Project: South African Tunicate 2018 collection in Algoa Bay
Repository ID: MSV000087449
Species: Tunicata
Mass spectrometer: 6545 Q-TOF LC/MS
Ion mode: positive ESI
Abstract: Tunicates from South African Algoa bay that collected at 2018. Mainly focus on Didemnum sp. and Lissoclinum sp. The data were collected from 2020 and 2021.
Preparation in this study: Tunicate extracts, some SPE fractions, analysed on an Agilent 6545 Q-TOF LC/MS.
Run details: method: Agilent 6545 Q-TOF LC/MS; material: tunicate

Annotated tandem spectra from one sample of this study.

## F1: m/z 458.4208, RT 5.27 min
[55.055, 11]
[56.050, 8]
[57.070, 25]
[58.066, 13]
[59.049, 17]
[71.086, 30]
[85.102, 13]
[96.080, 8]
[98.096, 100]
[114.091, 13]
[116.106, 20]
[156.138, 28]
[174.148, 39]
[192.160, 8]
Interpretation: The ion is C27H56NO4+. Class: Fatty Acyls.
Peak assignments: m/z 55.055 C4H7+; m/z 56.050 C3H6N+; m/z 57.070 C4H9+; m/z 59.049 C3H7O+; m/z 71.086 C5H11+; m/z 96.080 C6H10N+; m/z 98.096 C6H12N+; m/z 114.091 C6H12NO+; m/z 116.106 C6H14NO+; m/z 156.138 C9H18NO+; m/z 174.148 C9H20NO2+; m/z 192.160 C9H22NO3+
Candidates for C27H55NO4 [M+H]+, with the chance of each: CCCCCCCCCCCCCCCCCC(=O)OC(C)CN(CC(C)O)CC(C)O (in silico): 0.12; none of these: 0.88

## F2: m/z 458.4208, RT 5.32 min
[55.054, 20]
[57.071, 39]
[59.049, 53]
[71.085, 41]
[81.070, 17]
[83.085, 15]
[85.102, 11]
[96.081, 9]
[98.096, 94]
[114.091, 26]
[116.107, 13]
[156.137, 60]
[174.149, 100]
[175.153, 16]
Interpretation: Ion C27H56NO4+, likely [M+H]+ of C27H55NO4; structure open.
Peak assignments: m/z 55.054 C4H7+; m/z 57.071 C4H9+; m/z 59.049 C3H7O+; m/z 71.085 C5H11+; m/z 81.070 C6H9+; m/z 83.085 C6H11+; m/z 96.081 C6H10N+; m/z 98.096 C6H12N+; m/z 114.091 C6H12NO+; m/z 116.107 C6H14NO+; m/z 156.137 C9H18NO+; m/z 174.149 C9H20NO2+

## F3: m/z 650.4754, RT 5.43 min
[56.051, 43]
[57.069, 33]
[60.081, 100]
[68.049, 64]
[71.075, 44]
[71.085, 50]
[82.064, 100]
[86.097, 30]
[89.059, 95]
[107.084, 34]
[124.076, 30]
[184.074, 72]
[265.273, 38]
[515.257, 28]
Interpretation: Fragments are those of a phosphatidylcholine. Mass fits PC 26:0, C34H68NO8P, as [M+H]+.
Peak assignments: m/z 60.081 C3H10N+; m/z 68.049 C4H6N+; m/z 71.085 C5H11+; m/z 82.064 C5H8N+; m/z 86.097 C5H12N+; m/z 124.076 C7H10NO+

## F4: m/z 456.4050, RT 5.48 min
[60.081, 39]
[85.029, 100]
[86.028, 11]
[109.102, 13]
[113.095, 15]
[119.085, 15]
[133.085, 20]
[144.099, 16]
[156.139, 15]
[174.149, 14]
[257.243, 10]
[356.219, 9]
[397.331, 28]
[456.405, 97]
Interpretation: acylcarnitine; CAR 20:0; C27H53NO4; [M+H]+.
Peak assignments: m/z 60.081 C3H10N+; m/z 119.085 C9H11+; m/z 156.139 C9H18NO+; m/z 174.149 C9H20NO2+; m/z 397.331 C24H45O4+; m/z 456.405 precursor

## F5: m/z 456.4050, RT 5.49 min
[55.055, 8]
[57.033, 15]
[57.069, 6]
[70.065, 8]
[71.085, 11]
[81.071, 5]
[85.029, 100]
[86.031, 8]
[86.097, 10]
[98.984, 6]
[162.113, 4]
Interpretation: The ion is C27H54NO4+.
Peak assignments: m/z 55.055 C4H7+; m/z 57.033 C3H5O+; m/z 57.069 C4H9+; m/z 70.065 C4H8N+; m/z 71.085 C5H11+; m/z 81.071 C6H9+; m/z 85.029 C4H5O2+; m/z 86.097 C5H12N+; m/z 162.113 C7H16NO3+

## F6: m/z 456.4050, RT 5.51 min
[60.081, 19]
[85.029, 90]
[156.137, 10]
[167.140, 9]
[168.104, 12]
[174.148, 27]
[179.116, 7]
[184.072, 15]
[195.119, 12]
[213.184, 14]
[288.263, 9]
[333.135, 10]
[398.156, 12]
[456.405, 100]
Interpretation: The ion is C27H54NO4+.
Peak assignments: m/z 60.081 C3H10N+; m/z 85.029 C4H5O2+; m/z 174.148 C9H20NO2+; m/z 213.184 C13H25O2+; m/z 456.405 precursor

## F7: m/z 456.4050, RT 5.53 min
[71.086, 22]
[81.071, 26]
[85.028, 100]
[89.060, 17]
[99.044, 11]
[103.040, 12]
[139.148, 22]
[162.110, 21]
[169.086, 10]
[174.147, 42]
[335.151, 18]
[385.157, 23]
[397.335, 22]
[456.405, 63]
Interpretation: The ion is C27H54NO4+.
Peak assignments: m/z 71.086 C5H11+; m/z 81.071 C6H9+; m/z 85.028 C4H5O2+; m/z 99.044 C5H7O2+; m/z 139.148 C10H19+; m/z 169.086 C9H13O3+; m/z 456.405 precursor

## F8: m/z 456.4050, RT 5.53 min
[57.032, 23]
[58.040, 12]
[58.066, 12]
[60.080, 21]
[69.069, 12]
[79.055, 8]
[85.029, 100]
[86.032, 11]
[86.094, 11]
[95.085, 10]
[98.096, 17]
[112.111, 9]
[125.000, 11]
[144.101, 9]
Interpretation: The ion is C27H54NO4+.
Peak assignments: m/z 79.055 C6H7+; m/z 85.029 C4H5O2+; m/z 95.085 C7H11+; m/z 98.096 C6H12N+; m/z 112.111 C7H14N+; m/z 144.101 C7H14NO2+

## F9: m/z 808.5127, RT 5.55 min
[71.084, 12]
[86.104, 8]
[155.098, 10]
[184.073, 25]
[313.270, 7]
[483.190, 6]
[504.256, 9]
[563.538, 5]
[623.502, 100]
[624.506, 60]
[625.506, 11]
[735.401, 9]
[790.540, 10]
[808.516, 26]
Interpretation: phosphatidylserine; PS 38:6; C44H74NO10P; [M+H]+.
Peak assignments: m/z 563.538 C37H71O3+; m/z 808.516 precursor

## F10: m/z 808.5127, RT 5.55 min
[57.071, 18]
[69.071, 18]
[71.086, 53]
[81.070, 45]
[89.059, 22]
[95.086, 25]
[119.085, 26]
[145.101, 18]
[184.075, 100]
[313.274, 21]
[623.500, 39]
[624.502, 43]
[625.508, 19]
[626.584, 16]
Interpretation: phosphatidylserine; PS 38:6; C44H74NO10P; [M+H]+.
Peak assignments: m/z 69.071 C5H9+; m/z 71.086 C5H11+; m/z 81.070 C6H9+; m/z 95.086 C7H11+; m/z 119.085 C9H11+; m/z 145.101 C11H13+; m/z 313.274 C19H37O3+

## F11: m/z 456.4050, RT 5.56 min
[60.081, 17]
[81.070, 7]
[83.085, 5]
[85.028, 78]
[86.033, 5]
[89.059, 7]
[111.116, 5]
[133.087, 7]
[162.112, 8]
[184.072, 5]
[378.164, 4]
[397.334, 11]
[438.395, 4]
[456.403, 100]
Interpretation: acylcarnitine; CAR 20:0; C27H53NO4; [M+H]+.
Peak assignments: m/z 60.081 C3H10N+; m/z 81.070 C6H9+; m/z 83.085 C6H11+; m/z 85.028 C4H5O2+; m/z 162.112 C7H16NO3+; m/z 438.395 C27H52NO3+; m/z 456.403 precursor

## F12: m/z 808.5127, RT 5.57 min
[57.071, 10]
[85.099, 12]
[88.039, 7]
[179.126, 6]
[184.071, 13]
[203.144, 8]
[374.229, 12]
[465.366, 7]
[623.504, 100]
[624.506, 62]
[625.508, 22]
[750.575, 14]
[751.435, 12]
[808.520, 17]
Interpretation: [M+H]+ of PS 38:6, C44H74NO10P (rule-based lipid annotation).
Peak assignments: m/z 88.039 C3H6NO2+; m/z 203.144 C14H19O+; m/z 374.229 C15H37NO7P+; m/z 808.520 precursor

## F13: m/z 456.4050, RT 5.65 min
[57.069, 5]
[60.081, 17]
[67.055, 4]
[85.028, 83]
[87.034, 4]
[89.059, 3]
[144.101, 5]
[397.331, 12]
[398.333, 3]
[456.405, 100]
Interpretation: Fragments are those of a acylcarnitine. Mass fits CAR 20:0, C27H53NO4, as [M+H]+. Branching and the place of the chain on the backbone are not determined.
Peak assignments: m/z 57.069 C4H9+; m/z 60.081 C3H10N+; m/z 67.055 C5H7+; m/z 85.028 C4H5O2+; m/z 144.101 C7H14NO2+; m/z 397.331 C24H45O4+; m/z 456.405 precursor

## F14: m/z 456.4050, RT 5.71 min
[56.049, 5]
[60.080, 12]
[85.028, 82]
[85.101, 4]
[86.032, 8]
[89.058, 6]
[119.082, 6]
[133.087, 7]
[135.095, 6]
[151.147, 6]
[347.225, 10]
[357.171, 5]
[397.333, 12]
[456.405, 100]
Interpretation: Fragments are those of a acylcarnitine. Mass fits CAR 20:0, C27H53NO4, as [M+H]+.
Peak assignments: m/z 56.049 C3H6N+; m/z 60.080 C3H10N+; m/z 85.028 C4H5O2+; m/z 85.101 C6H13+; m/z 151.147 C11H19+; m/z 397.333 C24H45O4+; m/z 456.405 precursor

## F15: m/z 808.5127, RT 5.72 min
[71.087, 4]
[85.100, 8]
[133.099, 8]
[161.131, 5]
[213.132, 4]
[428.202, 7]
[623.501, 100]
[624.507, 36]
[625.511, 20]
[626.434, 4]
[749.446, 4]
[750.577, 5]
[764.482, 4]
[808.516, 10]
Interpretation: Fragments are those of a phosphatidylserine. Mass fits PS 38:6, C44H74NO10P, as [M+H]+.
Peak assignments: m/z 161.131 C12H17+; m/z 764.482 C42H71NO9P+; m/z 808.516 precursor

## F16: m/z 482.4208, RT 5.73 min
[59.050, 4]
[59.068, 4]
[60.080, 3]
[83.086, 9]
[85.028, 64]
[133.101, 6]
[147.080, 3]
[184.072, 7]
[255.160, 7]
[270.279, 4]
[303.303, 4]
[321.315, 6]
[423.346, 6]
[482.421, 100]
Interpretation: [M+H]+ of CAR 22:1, C29H55NO4 (rule-based lipid annotation).
Peak assignments: m/z 60.080 C3H10N+; m/z 83.086 C6H11+; m/z 85.028 C4H5O2+; m/z 133.101 C10H13+; m/z 147.080 C10H11O+; m/z 255.160 C14H23O4+; m/z 270.279 C17H36NO+; m/z 303.303 C22H39+; m/z 321.315 C22H41O+; m/z 423.346 C26H47O4+; m/z 482.421 precursor

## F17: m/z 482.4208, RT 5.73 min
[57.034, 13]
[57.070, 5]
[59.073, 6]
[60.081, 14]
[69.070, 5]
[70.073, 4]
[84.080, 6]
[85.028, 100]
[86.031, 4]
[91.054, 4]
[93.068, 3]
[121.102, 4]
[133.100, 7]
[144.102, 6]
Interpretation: The ion is C29H56NO4+. Class: Fatty Acyls.
Peak assignments: m/z 57.034 C3H5O+; m/z 57.070 C4H9+; m/z 60.081 C3H10N+; m/z 69.070 C5H9+; m/z 84.080 C5H10N+; m/z 85.028 C4H5O2+; m/z 133.100 C10H13+; m/z 144.102 C7H14NO2+

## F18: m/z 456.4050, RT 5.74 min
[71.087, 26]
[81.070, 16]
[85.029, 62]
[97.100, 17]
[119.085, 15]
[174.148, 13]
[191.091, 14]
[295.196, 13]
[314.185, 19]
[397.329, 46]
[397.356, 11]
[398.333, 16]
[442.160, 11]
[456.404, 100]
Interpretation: Lipid: CAR 20:0 (C27H53NO4, [M+H]+).
Peak assignments: m/z 81.070 C6H9+; m/z 85.029 C4H5O2+; m/z 119.085 C9H11+; m/z 397.329 C24H45O4+; m/z 456.404 precursor

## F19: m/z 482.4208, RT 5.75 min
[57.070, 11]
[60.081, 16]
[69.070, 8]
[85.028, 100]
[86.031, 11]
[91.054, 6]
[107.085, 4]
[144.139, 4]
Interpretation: The ion is C29H56NO4+.
Peak assignments: m/z 57.070 C4H9+; m/z 60.081 C3H10N+; m/z 69.070 C5H9+; m/z 85.028 C4H5O2+; m/z 91.054 C7H7+; m/z 107.085 C8H11+; m/z 144.139 C8H18NO+

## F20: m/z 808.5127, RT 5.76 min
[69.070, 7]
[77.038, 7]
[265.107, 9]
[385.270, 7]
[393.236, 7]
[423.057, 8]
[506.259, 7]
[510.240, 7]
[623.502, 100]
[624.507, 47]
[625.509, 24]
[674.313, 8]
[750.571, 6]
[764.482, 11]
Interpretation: phosphatidylserine; PS 38:6; C44H74NO10P; [M+H]+.
Peak assignments: m/z 69.070 C5H9+; m/z 77.038 C6H5+; m/z 265.107 C14H17O5+; m/z 385.270 C18H42O6P+; m/z 764.482 C42H71NO9P+

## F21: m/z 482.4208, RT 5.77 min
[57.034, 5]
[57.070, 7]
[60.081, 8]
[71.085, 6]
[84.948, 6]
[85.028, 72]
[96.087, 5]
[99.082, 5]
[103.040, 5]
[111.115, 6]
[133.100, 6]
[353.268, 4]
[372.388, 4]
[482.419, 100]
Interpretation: Fragments are those of a acylcarnitine. Mass fits CAR 22:1, C29H55NO4, as [M+H]+.
Peak assignments: m/z 57.070 C4H9+; m/z 60.081 C3H10N+; m/z 71.085 C5H11+; m/z 85.028 C4H5O2+; m/z 133.100 C10H13+; m/z 353.268 C21H37O4+; m/z 482.419 precursor

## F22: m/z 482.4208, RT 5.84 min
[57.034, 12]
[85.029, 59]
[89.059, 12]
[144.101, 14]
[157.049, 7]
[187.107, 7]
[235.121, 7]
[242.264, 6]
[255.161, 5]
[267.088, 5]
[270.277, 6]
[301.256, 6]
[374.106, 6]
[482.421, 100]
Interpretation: Level 3: CAR 22:1 | C29H55NO4 | [M+H]+.
Peak assignments: m/z 85.029 C4H5O2+; m/z 144.101 C7H14NO2+; m/z 157.049 C7H9O4+; m/z 482.421 precursor

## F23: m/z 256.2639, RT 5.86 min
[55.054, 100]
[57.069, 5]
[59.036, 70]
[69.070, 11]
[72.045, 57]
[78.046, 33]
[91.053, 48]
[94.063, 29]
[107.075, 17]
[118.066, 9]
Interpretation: Best ion formula, uncertain: C16H34NO+.
Peak assignments: m/z 55.054 C4H7+; m/z 57.069 C4H9+; m/z 69.070 C5H9+; m/z 72.045 C3H6NO+

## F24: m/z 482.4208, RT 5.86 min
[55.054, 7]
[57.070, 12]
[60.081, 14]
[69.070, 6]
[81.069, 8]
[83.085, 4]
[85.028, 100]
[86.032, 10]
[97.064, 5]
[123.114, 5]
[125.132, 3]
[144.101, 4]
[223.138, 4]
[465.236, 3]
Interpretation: The ion is C29H56NO4+. Class: Fatty Acyls.
Peak assignments: m/z 55.054 C4H7+; m/z 57.070 C4H9+; m/z 60.081 C3H10N+; m/z 69.070 C5H9+; m/z 81.069 C6H9+; m/z 85.028 C4H5O2+; m/z 144.101 C7H14NO2+

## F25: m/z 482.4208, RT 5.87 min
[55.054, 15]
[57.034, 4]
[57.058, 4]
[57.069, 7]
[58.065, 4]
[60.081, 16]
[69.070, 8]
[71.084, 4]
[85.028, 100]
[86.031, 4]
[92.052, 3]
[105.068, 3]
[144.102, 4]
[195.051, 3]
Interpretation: The ion is C29H56NO4+.
Peak assignments: m/z 55.054 C4H7+; m/z 57.034 C3H5O+; m/z 57.069 C4H9+; m/z 60.081 C3H10N+; m/z 69.070 C5H9+; m/z 85.028 C4H5O2+; m/z 144.102 C7H14NO2+

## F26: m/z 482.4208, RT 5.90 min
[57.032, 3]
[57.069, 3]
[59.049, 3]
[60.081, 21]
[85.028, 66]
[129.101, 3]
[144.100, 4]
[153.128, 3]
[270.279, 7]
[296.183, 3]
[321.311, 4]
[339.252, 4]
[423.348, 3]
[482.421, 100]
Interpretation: [M+H]+ of CAR 22:1, C29H55NO4 (rule-based lipid annotation).
Peak assignments: m/z 57.032 C3H5O+; m/z 57.069 C4H9+; m/z 59.049 C3H7O+; m/z 60.081 C3H10N+; m/z 85.028 C4H5O2+; m/z 153.128 C10H17O+; m/z 270.279 C17H36NO+; m/z 339.252 C20H35O4+; m/z 423.348 C26H47O4+; m/z 482.421 precursor

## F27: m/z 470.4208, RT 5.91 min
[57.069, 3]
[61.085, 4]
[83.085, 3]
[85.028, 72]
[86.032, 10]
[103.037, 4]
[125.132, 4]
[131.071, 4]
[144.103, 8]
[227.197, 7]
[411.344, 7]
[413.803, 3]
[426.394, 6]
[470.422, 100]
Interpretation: acylcarnitine; CAR 21:0; C28H55NO4; [M+H]+.
Peak assignments: m/z 57.069 C4H9+; m/z 83.085 C6H11+; m/z 85.028 C4H5O2+; m/z 125.132 C9H17+; m/z 131.071 C6H11O3+; m/z 144.103 C7H14NO2+; m/z 411.344 C25H47O4+; m/z 426.394 C26H52NO3+; m/z 470.422 precursor

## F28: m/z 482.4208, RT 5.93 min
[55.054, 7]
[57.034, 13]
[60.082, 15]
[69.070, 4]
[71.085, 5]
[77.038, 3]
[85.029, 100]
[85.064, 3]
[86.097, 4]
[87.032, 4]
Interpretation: The ion is C29H56NO4+.
Peak assignments: m/z 55.054 C4H7+; m/z 57.034 C3H5O+; m/z 60.082 C3H10N+; m/z 69.070 C5H9+; m/z 71.085 C5H11+; m/z 85.029 C4H5O2+

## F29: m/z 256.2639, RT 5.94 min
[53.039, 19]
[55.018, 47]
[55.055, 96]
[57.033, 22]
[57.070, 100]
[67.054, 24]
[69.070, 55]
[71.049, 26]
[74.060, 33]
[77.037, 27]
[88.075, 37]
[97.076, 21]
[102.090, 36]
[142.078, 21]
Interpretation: Ion C16H34NO+, likely [M+H]+ of C16H33NO; structure open.
Peak assignments: m/z 53.039 C4H5+; m/z 55.018 C3H3O+; m/z 55.055 C4H7+; m/z 57.033 C3H5O+; m/z 57.070 C4H9+; m/z 67.054 C5H7+; m/z 69.070 C5H9+; m/z 71.049 C4H7O+; m/z 74.060 C3H8NO+; m/z 88.075 C4H10NO+; m/z 102.090 C5H12NO+
Candidates for C16H33NO [M+H]+, with the chance of each: Palmitamide, CCCCCCCCCCCCCCCC(N)=O: 0.08; none of these: 0.92

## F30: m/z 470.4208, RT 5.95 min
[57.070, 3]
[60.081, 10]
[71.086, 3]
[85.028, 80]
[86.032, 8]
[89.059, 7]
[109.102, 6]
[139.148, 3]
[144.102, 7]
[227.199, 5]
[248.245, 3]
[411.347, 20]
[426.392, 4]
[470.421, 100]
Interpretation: [M+H]+ of CAR 21:0, C28H55NO4 (rule-based lipid annotation).
Peak assignments: m/z 60.081 C3H10N+; m/z 85.028 C4H5O2+; m/z 109.102 C8H13+; m/z 144.102 C7H14NO2+; m/z 411.347 C25H47O4+; m/z 426.392 C26H52NO3+; m/z 470.421 precursor
